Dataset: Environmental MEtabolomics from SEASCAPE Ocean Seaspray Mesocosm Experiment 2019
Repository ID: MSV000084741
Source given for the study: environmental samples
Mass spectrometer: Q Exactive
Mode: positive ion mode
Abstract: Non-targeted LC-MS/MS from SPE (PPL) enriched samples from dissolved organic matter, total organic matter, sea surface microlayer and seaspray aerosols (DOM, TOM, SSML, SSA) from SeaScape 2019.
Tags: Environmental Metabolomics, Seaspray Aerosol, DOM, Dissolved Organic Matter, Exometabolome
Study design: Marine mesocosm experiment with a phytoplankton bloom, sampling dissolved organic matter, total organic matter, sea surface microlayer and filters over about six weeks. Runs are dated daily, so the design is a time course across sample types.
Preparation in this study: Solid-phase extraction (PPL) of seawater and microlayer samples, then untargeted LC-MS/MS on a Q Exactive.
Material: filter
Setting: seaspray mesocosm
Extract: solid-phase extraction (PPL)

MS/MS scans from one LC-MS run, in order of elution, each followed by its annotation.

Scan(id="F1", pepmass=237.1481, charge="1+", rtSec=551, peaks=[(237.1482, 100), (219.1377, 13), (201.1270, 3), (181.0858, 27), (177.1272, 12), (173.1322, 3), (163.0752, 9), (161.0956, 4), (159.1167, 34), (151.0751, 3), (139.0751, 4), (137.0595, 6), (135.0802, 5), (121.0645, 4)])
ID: C14H21O3+; most likely C14H20O3 as [M+H]+. No structure assigned. Confidence 0.90.
Peak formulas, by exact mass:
- 121.0645 = C8H9O+
- 135.0802 = C9H11O+
- 137.0595 = C8H9O2+
- 139.0751 = C8H11O2+ (C6H10O lost)
- 151.0751 = C9H11O2+ (C5H10O lost)
- 159.1167 = C12H15+ (C2H6O3 lost)
- 161.0956 = C11H13O+ (C3H8O2 lost)
- 163.0752 = C10H11O2+ (C4H10O lost)
- 173.1322 = C13H17+ (CH2O2 + H2O lost)
- 177.1272 = C12H17O+ (C2H4O2 lost)
- 181.0858 = C10H13O3+ (C4H8 lost)
- 201.1270 = C14H17O+ (2 H2O lost)
- 219.1377 = C14H19O2+ (H2O lost)
- 237.1482 = C14H21O3+ precursor

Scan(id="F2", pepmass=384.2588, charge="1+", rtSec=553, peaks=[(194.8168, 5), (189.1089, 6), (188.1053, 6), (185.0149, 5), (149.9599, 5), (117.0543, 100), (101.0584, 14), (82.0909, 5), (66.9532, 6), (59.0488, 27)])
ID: C17H38NO8+; most likely C17H34O8 as [M+NH4]+. No structure assigned. This ion alone may not settle the call. Confidence 0.92.
Peak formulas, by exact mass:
- 59.0488 = C3H7O+
- 117.0543 = C5H9O3+

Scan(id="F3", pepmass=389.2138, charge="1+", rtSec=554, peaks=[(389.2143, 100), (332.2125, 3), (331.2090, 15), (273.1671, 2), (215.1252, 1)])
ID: C17H34NaO8+; most likely C17H34O8 as [M+Na]+. No structure assigned. Confidence 0.99.
Chance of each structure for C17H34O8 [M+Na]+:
- CC(O)COC(C)COC(C)COC(C)COC(C)COCC(=O)O (in silico) (0.09)
- CC(CO)OCC(C)OCC(C)OCC(C)OCC(C)OCC(=O)O (in silico) (0.07)
- something else (0.84)
Peak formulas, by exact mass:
- 273.1671 = C12H26NaO5+
- 331.2090 = C15H32NaO6+ (C2H2O2 lost)
- 389.2143 = C17H34NaO8+ precursor

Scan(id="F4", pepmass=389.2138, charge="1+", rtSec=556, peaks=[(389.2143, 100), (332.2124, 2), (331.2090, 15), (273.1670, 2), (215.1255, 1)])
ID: C17H34NaO8+; most likely C17H34O8 as [M+Na]+. No structure assigned. Confidence 0.99.
Chance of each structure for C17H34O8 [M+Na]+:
- CC(O)COC(C)COC(C)COC(C)COC(C)COCC(=O)O (in silico) (0.09)
- CC(CO)OCC(C)OCC(C)OCC(C)OCC(C)OCC(=O)O (in silico) (0.07)
- something else (0.84)
Peak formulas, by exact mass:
- 273.1670 = C12H26NaO5+
- 331.2090 = C15H32NaO6+ (C2H2O2 lost)
- 389.2143 = C17H34NaO8+ precursor

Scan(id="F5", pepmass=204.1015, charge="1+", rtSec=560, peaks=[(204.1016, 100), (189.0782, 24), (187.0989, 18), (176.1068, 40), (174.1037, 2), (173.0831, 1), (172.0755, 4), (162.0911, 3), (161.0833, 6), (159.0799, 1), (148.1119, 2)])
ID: Ion formula C12H14NO2+; adduct and structure open. Confidence 1.00.
Peak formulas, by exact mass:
- 148.1119 = C10H14N+ (C2O2 lost)
- 161.0833 = C10H11NO+•
- 162.0911 = C10H12NO+ (C2H2O lost)
- 172.0755 = C11H10NO+ (CH4O lost)
- 176.1068 = C11H14NO+ (CO lost)
- 187.0989 = C12H13NO+•
- 189.0782 = C11H11NO2+•
- 204.1016 = C12H14NO2+ precursor

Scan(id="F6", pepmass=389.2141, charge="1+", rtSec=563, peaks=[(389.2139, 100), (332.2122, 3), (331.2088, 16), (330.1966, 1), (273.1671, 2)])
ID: C17H34NaO8+; most likely C17H34O8 as [M+Na]+. No structure assigned. Confidence 0.99.
Chance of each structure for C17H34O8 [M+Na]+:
- CC(O)COC(C)COC(C)COC(C)COC(C)COCC(=O)O (in silico) (0.09)
- CC(CO)OCC(C)OCC(C)OCC(C)OCC(C)OCC(=O)O (in silico) (0.07)
- something else (0.84)
Peak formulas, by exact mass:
- 273.1671 = C12H26NaO5+
- 331.2088 = C15H32NaO6+ (C2H2O2 lost)
- 389.2139 = C17H34NaO8+ precursor

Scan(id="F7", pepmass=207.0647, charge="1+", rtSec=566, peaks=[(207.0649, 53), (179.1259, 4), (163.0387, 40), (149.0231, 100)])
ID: Ion formula C11H11O4+; adduct and structure open. Confidence 0.99.
Peak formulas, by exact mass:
- 149.0231 = C8H5O3+ (C3H6O lost)
- 163.0387 = C9H7O3+ (C2H4O lost)
- 207.0649 = C11H11O4+ precursor

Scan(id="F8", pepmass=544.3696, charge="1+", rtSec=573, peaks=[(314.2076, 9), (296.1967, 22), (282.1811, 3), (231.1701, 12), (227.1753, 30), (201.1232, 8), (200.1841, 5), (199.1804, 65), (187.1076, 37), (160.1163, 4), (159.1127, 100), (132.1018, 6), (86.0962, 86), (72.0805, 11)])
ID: C26H50N5O7+; most likely C26H49N5O7 as [M+H]+. No structure assigned. Confidence 0.99.
Peak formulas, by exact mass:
- 72.0805 = C4H10N+
- 86.0962 = C5H12N+
- 132.1018 = C6H14NO2+
- 159.1127 = C7H15N2O2+
- 187.1076 = C8H15N2O3+
- 199.1804 = C11H23N2O+
- 201.1232 = C9H17N2O3+
- 227.1753 = C12H23N2O2+
- 231.1701 = C11H23N2O3+
- 296.1967 = C15H26N3O3+
- 314.2076 = C15H28N3O4+

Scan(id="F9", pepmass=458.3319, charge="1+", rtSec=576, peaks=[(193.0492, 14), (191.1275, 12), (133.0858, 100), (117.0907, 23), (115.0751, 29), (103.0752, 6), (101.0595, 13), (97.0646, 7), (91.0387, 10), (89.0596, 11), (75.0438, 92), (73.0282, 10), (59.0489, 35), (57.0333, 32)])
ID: C21H48NO9+; most likely C21H44O9 as [M+NH4]+. No structure assigned. Confidence 0.93.
Chance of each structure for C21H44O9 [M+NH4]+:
- CC(O)COC(C)COCC(COCC(C)OCC(C)O)OCC(C)OCC(C)O (0.19)
- CC(CO)OCC(C)OCC(C)OCC(C)OCC(C)OCC(C)OCC(O)CO (0.11)
- something else (0.70)
Peak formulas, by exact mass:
- 57.0333 = C3H5O+
- 59.0489 = C3H7O+
- 73.0282 = C3H5O2+
- 75.0438 = C3H7O2+
- 89.0596 = C4H9O2+
- 91.0387 = C3H7O3+
- 97.0646 = C6H9O+
- 101.0595 = C5H9O2+
- 103.0752 = C5H11O2+
- 115.0751 = C6H11O2+
- 117.0907 = C6H13O2+
- 133.0858 = C6H13O3+
- 191.1275 = C9H19O4+

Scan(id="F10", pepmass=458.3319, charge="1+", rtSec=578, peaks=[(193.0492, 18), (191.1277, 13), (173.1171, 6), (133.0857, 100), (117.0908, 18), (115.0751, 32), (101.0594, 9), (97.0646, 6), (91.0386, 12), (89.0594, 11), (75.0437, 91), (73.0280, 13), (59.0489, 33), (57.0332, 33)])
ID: C21H48NO9+; most likely C21H44O9 as [M+NH4]+. No structure assigned. Confidence 0.93.
Chance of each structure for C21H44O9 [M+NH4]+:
- CC(O)COC(C)COCC(COCC(C)OCC(C)O)OCC(C)OCC(C)O (0.19)
- CC(CO)OCC(C)OCC(C)OCC(C)OCC(C)OCC(C)OCC(O)CO (0.11)
- something else (0.70)
Peak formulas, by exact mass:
- 57.0332 = C3H5O+
- 59.0489 = C3H7O+
- 73.0280 = C3H5O2+
- 75.0437 = C3H7O2+
- 89.0594 = C4H9O2+
- 91.0386 = C3H7O3+
- 97.0646 = C6H9O+
- 101.0594 = C5H9O2+
- 115.0751 = C6H11O2+
- 117.0908 = C6H13O2+
- 133.0857 = C6H13O3+
- 173.1171 = C9H17O3+
- 191.1277 = C9H19O4+

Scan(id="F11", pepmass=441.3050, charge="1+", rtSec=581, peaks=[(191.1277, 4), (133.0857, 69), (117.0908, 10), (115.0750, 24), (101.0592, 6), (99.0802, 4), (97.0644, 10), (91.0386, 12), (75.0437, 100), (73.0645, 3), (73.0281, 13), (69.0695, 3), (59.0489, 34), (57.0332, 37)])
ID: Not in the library, but it fragments like PPG (7) (CC(O)COC(C)COC(C)COC(C)COC(C)COC(C)COC(C)CO) offset by +15.9949 = +O. That gives C21H44O9 ([M+H]+). The formula is firmer than the structure.
Peak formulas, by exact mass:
- 57.0332 = C3H5O+
- 59.0489 = C3H7O+
- 73.0281 = C3H5O2+
- 75.0437 = C3H7O2+
- 99.0802 = C6H11O+
- 115.0750 = C6H11O2+
- 117.0908 = C6H13O2+
- 133.0857 = C6H13O3+
- 191.1277 = C9H19O4+

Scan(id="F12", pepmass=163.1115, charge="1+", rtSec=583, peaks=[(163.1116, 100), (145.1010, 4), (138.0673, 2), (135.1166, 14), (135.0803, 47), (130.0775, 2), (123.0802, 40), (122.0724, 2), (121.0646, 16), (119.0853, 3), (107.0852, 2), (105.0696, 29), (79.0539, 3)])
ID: Ion formula C11H15O+; adduct and structure open. Confidence 1.00.
Peak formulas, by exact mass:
- 79.0539 = C6H7+ (C5H8O lost)
- 105.0696 = C8H9+ (C3H6O lost)
- 107.0852 = C8H11+ (C3H4O lost)
- 119.0853 = C9H11+ (C2H4O lost)
- 121.0646 = C8H9O+ (C3H6 lost)
- 123.0802 = C8H11O+ (C3H4 lost)
- 135.0803 = C9H11O+ (C2H4 lost)
- 135.1166 = C10H15+ (CO lost)
- 145.1010 = C11H13+ (H2O lost)
- 163.1116 = C11H15O+ precursor
